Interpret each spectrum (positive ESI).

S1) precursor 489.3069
(86.0965,100%) C5H12N+
(233.1651,51%) C14H21N2O+
(261.1597,44%) C15H21N2O2+
(120.0808,36%) C8H10N+
(70.0655,36%) C4H8N+
(116.0706,26%) C5H10NO2+
(229.1550,18%) C11H21N2O3+
(72.0811,12%) C4H10N+
(84.0810,8%) C5H10N+
(183.1493,8%) C10H19N2O+
(110.0711,7%) C5H8N3+
(129.1023,7%) C6H13N2O+
(89.0596,6%)
(211.1438,5%) C11H19N2O2+
Identity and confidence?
Ion C26H41N4O5+, likely [M+H]+ of C26H40N4O5; structure open. Estimated probability 0.97. Retention 210 s.
Chance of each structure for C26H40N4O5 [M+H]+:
  0.09 CCC(C)C(N)C(=O)NC(Cc1ccccc1)C(=O)NC(C(=O)N1CCCC1C(=O)O)C(C)CC (in silico)
  0.03 CCC(C)C(N)C(=O)NC(Cc1ccccc1)C(=O)NC(CC(C)C)C(=O)N1CCCC1C(=O)O (in silico)
  0.03 CCC(C)C(NC(=O)C(Cc1ccccc1)NC(=O)C(N)CC(C)C)C(=O)N1CCCC1C(=O)O (in silico)
  0.85 none of these

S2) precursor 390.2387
(70.0655,100%) C4H8N+
(277.1545,66%) C15H21N2O3+
(86.0966,19%) C5H12N+
(180.1020,19%) C10H14NO2+
(183.1493,17%) C10H19N2O+
(211.1442,13%) C11H19N2O2+
(120.0809,12%) C8H10N+
(390.2400,8%) C21H32N3O4+ (precursor)
(278.1592,5%)
(98.0600,4%)
(72.0810,4%)
Best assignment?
Ion C21H32N3O4+, likely [M+H]+ of C21H31N3O4; structure open. Estimated probability 1.00. Retention 211 s.
Chance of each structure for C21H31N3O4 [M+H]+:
  0.20 COC(=O)C(Cc1ccccc1)NC(=O)C1CCCN1C(=O)C(N)CC(C)C (in silico)
  0.80 none of these

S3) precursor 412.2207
(412.2214,100%) C21H31N3NaO4+ (precursor)
(120.0808,23%) C8H10N+
(86.0966,20%) C5H12N+
(70.0655,19%) C4H8N+
(177.0547,18%) C10H9O3+
(72.0810,8%) C4H10N+
(147.0441,7%) C9H7O2+
(145.0282,6%) C9H5O2+
(110.0711,6%) C5H8N3+
(129.1019,5%) C6H13N2O+
(84.0809,5%) C5H10N+
(219.1494,3%) C13H19N2O+
(235.1438,3%) C13H19N2O2+
(84.0444,2%) C4H6NO+
What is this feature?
Ion C21H31N3NaO4+, likely [M+Na]+ of C21H31N3O4; structure open. This ion alone may not settle the call. Estimated probability 0.93. Retention 211 s.

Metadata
Species: Mus musculus
Mass spectrometer: Q Exactive
Sample: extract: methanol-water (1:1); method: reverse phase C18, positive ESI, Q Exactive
Data set: ABX 3D Mouse Plates 1-16
Repository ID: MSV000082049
